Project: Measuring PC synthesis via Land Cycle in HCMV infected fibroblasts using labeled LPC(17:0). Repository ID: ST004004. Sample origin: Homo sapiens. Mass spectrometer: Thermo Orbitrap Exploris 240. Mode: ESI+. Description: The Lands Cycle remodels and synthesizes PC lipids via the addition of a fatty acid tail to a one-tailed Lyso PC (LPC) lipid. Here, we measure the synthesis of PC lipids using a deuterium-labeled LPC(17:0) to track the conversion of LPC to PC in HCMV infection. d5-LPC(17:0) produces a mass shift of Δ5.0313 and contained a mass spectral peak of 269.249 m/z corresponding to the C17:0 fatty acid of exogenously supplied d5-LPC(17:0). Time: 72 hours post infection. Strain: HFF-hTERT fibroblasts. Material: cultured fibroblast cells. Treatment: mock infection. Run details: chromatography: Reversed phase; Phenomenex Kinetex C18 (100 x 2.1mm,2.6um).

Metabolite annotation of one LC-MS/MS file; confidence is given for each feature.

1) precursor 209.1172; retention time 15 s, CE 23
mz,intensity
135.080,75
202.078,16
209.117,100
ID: Ion formula C12H17O3+; adduct and structure open.
Peak formulas, by exact mass: 135.080 C9H11O+ loss of C3H6O2; 209.117 C12H17O3+ (precursor)

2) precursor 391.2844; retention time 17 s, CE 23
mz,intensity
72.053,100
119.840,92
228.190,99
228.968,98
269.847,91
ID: No annotation.

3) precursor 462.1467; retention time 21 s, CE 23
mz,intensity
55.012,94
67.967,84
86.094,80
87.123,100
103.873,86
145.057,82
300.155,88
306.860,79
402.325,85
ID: Not annotated.

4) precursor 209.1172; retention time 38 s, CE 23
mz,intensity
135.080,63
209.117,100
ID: Ion formula C12H17O3+; adduct and structure open.
Peak formulas, by exact mass: 135.080 C9H11O+ loss of C3H6O2; 209.117 C12H17O3+ (precursor)

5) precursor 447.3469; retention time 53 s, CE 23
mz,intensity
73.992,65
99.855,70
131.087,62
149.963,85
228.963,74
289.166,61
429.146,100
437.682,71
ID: Unknown.

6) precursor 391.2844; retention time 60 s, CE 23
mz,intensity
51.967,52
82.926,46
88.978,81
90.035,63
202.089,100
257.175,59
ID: Unassigned.

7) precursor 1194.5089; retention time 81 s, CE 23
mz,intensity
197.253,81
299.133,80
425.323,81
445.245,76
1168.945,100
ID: No annotation.

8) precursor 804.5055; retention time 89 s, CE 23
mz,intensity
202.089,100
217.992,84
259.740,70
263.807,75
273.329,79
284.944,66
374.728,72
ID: Unknown.

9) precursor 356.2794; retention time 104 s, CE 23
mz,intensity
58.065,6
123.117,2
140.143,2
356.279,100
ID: Likely formula C20H37NO4 ([M+H]+, ion C20H38NO4+). Class: Fatty Acyls.
Peak formulas, by exact mass: 58.065 C3H8N+; 123.117 C9H15+; 140.143 C9H18N+; 356.279 C20H38NO4+ (precursor)
Structure candidates for C20H37NO4 [M+H]+, most likely first: 0.11 COC(=O)CCCCCCCCC(=O)OC1CC(C)(C)NC(C)(C)C1 (in silico); 0.03 CCC(C)(CC(C)(C)C(=O)OC)C(=O)OC1CC(C)(C)NC(C)(C)C1; 0.86 none of these

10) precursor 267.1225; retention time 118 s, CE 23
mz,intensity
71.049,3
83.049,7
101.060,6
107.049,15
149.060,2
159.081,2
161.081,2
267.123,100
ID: Ion formula C14H19O5+; adduct and structure open.
Peak formulas, by exact mass: 71.049 C4H7O+; 83.049 C5H7O+; 101.060 C5H9O2+; 107.049 C7H7O+; 149.060 C9H9O2+; 159.081 C11H11O+; 161.081 C7H13O4+; 267.123 C14H19O5+ (precursor)

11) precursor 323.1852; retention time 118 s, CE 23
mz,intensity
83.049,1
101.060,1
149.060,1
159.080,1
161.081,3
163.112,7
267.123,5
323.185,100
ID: Tentative composition C18H27O5+.
Peak formulas, by exact mass: 83.049 C5H7O+; 101.060 C5H9O2+; 149.060 C9H9O2+; 159.080 C11H11O+; 161.081 C7H13O4+; 163.112 C11H15O+; 267.123 C14H19O5+ loss of C4H8; 323.185 C18H27O5+ (precursor)
Structure candidates for C18H26O5 [M+H]+, most likely first: 0.14 CC(C)(C)c1cc(CCC(=O)OCC2(CO)COC2)ccc1O (in silico); 0.86 none of these

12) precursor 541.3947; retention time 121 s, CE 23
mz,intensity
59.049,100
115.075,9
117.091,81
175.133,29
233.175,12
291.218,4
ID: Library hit: PPG (9); C27H56O10; [M+H]+; CC(O)COC(C)COC(C)COC(C)COC(C)COC(C)COC(C)COC(C)COC(C)CO. Belongs to Organooxygen compounds.
Peak formulas, by exact mass: 59.049 C3H7O+; 115.075 C6H11O2+; 117.091 C6H13O2+; 175.133 C9H19O3+; 233.175 C12H25O4+

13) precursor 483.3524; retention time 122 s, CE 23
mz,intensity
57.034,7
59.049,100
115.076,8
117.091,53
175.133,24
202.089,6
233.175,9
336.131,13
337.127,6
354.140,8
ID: [M+H]+, C24H50O9, CC(O)COC(C)COC(C)COC(C)COC(C)COC(C)COC(C)COC(C)CO, PPG (8) [level 2]. Compound class: Organooxygen compounds.
Peak formulas, by exact mass: 57.034 C3H5O+; 59.049 C3H7O+; 115.076 C6H11O2+; 117.091 C6H13O2+; 175.133 C9H19O3+; 233.175 C12H25O4+

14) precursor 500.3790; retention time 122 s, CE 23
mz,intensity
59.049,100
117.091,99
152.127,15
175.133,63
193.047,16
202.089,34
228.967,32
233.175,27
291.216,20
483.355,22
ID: C24H50O9, seen as [M+NH4]+; assigned to PPG (8), CC(O)COC(C)COC(C)COC(C)COC(C)COC(C)COC(C)COC(C)CO. Class: Organooxygen compounds.
Peak formulas, by exact mass: 59.049 C3H7O+; 117.091 C6H13O2+; 175.133 C9H19O3+; 233.175 C12H25O4+
Structure candidates for C24H50O9 [M+NH4]+, most likely first: 0.90 PPG (8), CC(O)COC(C)COC(C)COC(C)COC(C)COC(C)COC(C)COC(C)CO; 0.10 none of these

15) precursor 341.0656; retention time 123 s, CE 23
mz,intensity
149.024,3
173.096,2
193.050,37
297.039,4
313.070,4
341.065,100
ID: Ion formula C18H13O7+; adduct and structure open.
Peak formulas, by exact mass: 149.024 C8H5O3+; 193.050 C10H9O4+; 297.039 C16H9O6+ loss of C2H4O; 313.070 C17H13O6+ loss of CO; 341.065 C18H13O7+ (precursor)
Structure candidates for C18H14O8 [M+H-H2O]+, most likely first: 0.35 O=C(O)c1ccccc1C(=O)OCCOC(=O)c1ccccc1C(=O)O; 0.65 none of these

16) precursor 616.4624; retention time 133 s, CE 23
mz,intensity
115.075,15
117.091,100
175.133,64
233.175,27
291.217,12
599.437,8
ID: [M+NH4]+ of C30H62O11: PPG (10), CC(O)COC(C)COC(C)COC(C)COC(C)COC(C)COC(C)COC(C)COC(C)COC(C)CO, or an isomer much like it. Class: Organooxygen compounds.
Peak formulas, by exact mass: 115.075 C6H11O2+; 117.091 C6H13O2+; 175.133 C9H19O3+; 233.175 C12H25O4+; 291.217 C15H31O5+; 599.437 C30H63O11+ loss of NH3
Structure candidates for C30H62O11 [M+NH4]+, most likely first: 0.47 PPG (10), CC(O)COC(C)COC(C)COC(C)COC(C)COC(C)COC(C)COC(C)COC(C)COC(C)CO; 0.10 CC(O)COC(C)COC(C)COC(C)COC(C)COCC(C)OCC(C)OCC(C)OCC(C)OCC(C)O; 0.43 none of these

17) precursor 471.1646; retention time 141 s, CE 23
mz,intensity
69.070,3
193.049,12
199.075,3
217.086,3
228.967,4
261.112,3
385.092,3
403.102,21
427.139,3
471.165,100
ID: Tentative composition C25H27O9+.
Peak formulas, by exact mass: 69.070 C5H9+; 193.049 C10H9O4+; 199.075 C13H11O2+; 217.086 C13H13O3+; 261.112 C15H17O4+; 385.092 C20H17O8+ loss of C5H10O; 403.102 C20H19O9+ loss of C5H8; 427.139 C23H23O8+ loss of C2H4O; 471.165 C25H27O9+ (precursor)
Structure candidates for C25H26O9 [M+H]+, most likely first: 0.09 O=C1OCCCCCOC(=O)c2ccc(cc2)C(=O)OCCOCCOC(=O)c2ccc1cc2 (in silico); 0.03 CC1(C)COC(=O)c2ccc(cc2)C(=O)OCCOCCOC(=O)c2ccc(cc2)C(=O)OC1 (in silico); 0.88 none of these

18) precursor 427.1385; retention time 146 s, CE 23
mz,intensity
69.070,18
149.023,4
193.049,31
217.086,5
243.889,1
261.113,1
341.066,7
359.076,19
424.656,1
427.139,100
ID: Tentative composition C23H23O8+.
Peak formulas, by exact mass: 69.070 C5H9+; 149.023 C8H5O3+; 193.049 C10H9O4+; 217.086 C13H13O3+; 261.113 C15H17O4+; 341.066 C18H13O7+ loss of C5H10O; 359.076 C18H15O8+ loss of C5H8; 427.139 C23H23O8+ (precursor)

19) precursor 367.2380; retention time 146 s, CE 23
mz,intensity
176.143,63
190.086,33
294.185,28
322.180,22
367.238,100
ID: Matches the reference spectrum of 2-Benzyl-2-dimethylamino-1-(4-morpholinophenyl)-1-butanone. Formula C23H30N2O2, ion [M+H]+, structure c1cccc(CC(CC)(C(=O)c2ccc(N3CCOCC3)cc2)N(C)C)c1. Isomers are not excluded.
Peak formulas, by exact mass: 176.143 C12H18N+; 190.086 C11H12NO2+; 294.185 C20H24NO+ loss of C3H7NO; 322.180 C21H24NO2+ loss of C2H7N; 367.238 C23H31N2O2+ (precursor)

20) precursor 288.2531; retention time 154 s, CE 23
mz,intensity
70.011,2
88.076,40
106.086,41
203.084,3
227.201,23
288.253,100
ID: [M+H]+ of C16H33NO3: Lauryl diethanolamide, CCCCCCCCCCCC(=O)N(CCO)CCO, or an isomer much like it. Class: Fatty Acyls.
Peak formulas, by exact mass: 88.076 C4H10NO+; 106.086 C4H12NO2+; 227.201 C14H27O2+ loss of C2H7NO; 288.253 C16H34NO3+ (precursor)
Structure candidates for C16H33NO3 [M+H]+, most likely first: 0.16 Lauryl diethanolamide, CCCCCCCCCCCC(=O)N(CCO)CCO; 0.84 none of these

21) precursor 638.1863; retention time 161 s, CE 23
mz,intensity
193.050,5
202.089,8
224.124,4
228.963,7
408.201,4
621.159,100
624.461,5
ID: Unknown.

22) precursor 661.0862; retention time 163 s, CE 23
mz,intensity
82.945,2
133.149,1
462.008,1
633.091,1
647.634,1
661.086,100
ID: No annotation.

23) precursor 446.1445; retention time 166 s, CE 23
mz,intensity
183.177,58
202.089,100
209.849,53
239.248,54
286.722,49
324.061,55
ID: No annotation.

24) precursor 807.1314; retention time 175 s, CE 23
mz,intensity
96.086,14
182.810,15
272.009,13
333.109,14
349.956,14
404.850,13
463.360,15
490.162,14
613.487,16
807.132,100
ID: Unknown.

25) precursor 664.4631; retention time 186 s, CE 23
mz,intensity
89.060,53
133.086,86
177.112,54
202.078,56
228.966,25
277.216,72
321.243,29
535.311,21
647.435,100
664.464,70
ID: Likely formula C34H62O11 ([M+NH4]+, ion C34H66NO11+). Class: Benzene and substituted derivatives.
Peak formulas, by exact mass: 89.060 C4H9O2+; 133.086 C6H13O3+; 177.112 C8H17O4+; 202.078 C16H10+•; 277.216 C18H29O2+; 321.243 C20H33O3+; 535.311 C26H47O11+; 647.435 C34H63O11+ loss of NH3; 664.464 C34H66NO11+ (precursor)
Structure candidates for C34H62O11 [M+NH4]+, most likely first: 0.50 Oxtoxynol-10, CC(C)(C)CC(C)(C)c1ccc(OCCOCCOCCOCCOCCOCCOCCOCCOCCOCCO)cc1; 0.04 CCCCCC(C)(C)c1ccc(OCCOCCOCCOCCOCCOCCOCCOCCOCCOCCO)cc1; 0.46 none of these

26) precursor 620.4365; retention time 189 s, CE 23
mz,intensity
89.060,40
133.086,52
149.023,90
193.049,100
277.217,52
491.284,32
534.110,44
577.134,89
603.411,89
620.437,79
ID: Likely formula C32H58O10 ([M+NH4]+, ion C32H62NO10+). Class: Benzene and substituted derivatives.
Peak formulas, by exact mass: 89.060 C4H9O2+; 133.086 C6H13O3+; 149.023 C8H5O3+; 193.049 C10H9O4+; 491.284 C24H43O10+; 603.411 C32H59O10+ loss of NH3; 620.437 C32H62NO10+ (precursor)
Structure candidates for C32H58O10 [M+NH4]+, most likely first: 0.49 Igepal CA, CC(C)(C)CC(C)(C)c1ccc(OCCOCCOCCOCCOCCOCCOCCOCCOCCO)cc1; 0.13 CCCCCCCCc1ccc(OCCOCCOCCOCCOCCOCCOCCOCCOCCO)cc1; 0.38 none of these

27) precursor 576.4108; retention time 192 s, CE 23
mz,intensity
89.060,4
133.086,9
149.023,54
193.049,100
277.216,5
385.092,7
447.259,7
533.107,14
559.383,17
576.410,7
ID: Likely formula C30H54O9 ([M+NH4]+, ion C30H58NO9+). Class: Benzene and substituted derivatives.
Peak formulas, by exact mass: 89.060 C4H9O2+; 133.086 C6H13O3+; 149.023 C8H5O3+; 193.049 C10H9O4+; 277.216 C18H29O2+; 447.259 C22H39O9+; 559.383 C30H55O9+ loss of NH3; 576.410 C30H58NO9+ (precursor)
Structure candidates for C30H54O9 [M+NH4]+, most likely first: 0.48 Anapoe-X-114, CC(C)(C)CC(C)(C)c1ccc(OCCOCCOCCOCCOCCOCCOCCOCCO)cc1; 0.04 CCCCCCCCc1ccc(OCCOCCOCCOCCOCCOCCOCCOCCO)cc1; 0.48 none of these

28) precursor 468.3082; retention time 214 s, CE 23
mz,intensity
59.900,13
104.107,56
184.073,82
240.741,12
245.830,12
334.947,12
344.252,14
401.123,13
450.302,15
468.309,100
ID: Lipid: LPC 14:0 (C22H46NO7P, [M+H]+).
Peak formulas, by exact mass: 104.107 C5H14NO+; 184.073 C5H15NO4P+; 468.309 C22H47NO7P+ (precursor)

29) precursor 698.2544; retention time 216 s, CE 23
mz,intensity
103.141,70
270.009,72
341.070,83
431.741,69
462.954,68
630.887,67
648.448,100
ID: Unassigned.

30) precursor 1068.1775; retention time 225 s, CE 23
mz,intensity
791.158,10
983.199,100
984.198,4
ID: No annotation.

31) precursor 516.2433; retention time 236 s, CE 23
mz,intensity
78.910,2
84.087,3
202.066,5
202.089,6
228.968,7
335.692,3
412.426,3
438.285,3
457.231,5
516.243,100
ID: No confident match or formula.

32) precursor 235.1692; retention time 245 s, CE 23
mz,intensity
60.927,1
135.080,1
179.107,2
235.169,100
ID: Ion formula C15H23O2+; adduct and structure open.
Peak formulas, by exact mass: 135.080 C9H11O+; 179.107 C11H15O2+ loss of C4H8; 235.169 C15H23O2+ (precursor)

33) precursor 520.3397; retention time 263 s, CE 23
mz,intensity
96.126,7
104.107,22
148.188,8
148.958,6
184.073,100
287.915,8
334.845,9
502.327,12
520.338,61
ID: Fragments are those of a lysophosphatidylcholine. Mass fits LPC 18:2, C26H50NO7P, as [M+H]+.
Peak formulas, by exact mass: 104.107 C5H14NO+; 184.073 C5H15NO4P+; 520.338 C26H51NO7P+ (precursor)

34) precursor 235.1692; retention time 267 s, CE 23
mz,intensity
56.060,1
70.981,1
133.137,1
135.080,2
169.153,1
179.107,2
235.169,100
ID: Ion formula C15H23O2+; adduct and structure open.
Peak formulas, by exact mass: 135.080 C9H11O+; 179.107 C11H15O2+ loss of C4H8; 235.169 C15H23O2+ (precursor)

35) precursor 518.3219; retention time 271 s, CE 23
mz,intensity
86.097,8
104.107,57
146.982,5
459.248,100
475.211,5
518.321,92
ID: [M+Na]+ of LPC 16:0, C24H50NO7P; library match, given at the level the spectrum supports. (lysophosphatidylcholine).
Peak formulas, by exact mass: 86.097 C5H12N+; 104.107 C5H14NO+; 146.982 C2H5NaO4P+; 459.248 C21H41NaO7P+ loss of C3H9N; 518.321 C24H50NNaO7P+ (precursor)

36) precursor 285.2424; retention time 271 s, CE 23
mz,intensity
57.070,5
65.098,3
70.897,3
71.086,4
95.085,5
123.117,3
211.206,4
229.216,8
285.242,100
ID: Ion formula C17H33O3+; adduct and structure open.
Peak formulas, by exact mass: 57.070 C4H9+; 71.086 C5H11+; 95.085 C7H11+; 123.117 C9H15+; 211.206 C14H27O+ loss of C3H6O2; 229.216 C14H29O2+ loss of C3H4O; 285.242 C17H33O3+ (precursor)

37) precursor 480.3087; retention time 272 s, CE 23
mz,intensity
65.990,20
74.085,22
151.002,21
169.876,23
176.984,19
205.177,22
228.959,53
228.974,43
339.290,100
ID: lysophosphatidylethanolamine; LPE 18:1; C23H46NO7P; [M+H]+.
Peak formulas, by exact mass: 339.290 C21H39O3+

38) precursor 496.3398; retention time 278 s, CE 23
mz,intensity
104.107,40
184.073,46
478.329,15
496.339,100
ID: Lipid: LPC 16:0 (C24H50NO7P, [M+H]+).
Peak formulas, by exact mass: 104.107 C5H14NO+; 184.073 C5H15NO4P+; 478.329 C24H49NO6P+ loss of H2O; 496.339 C24H51NO7P+ (precursor)
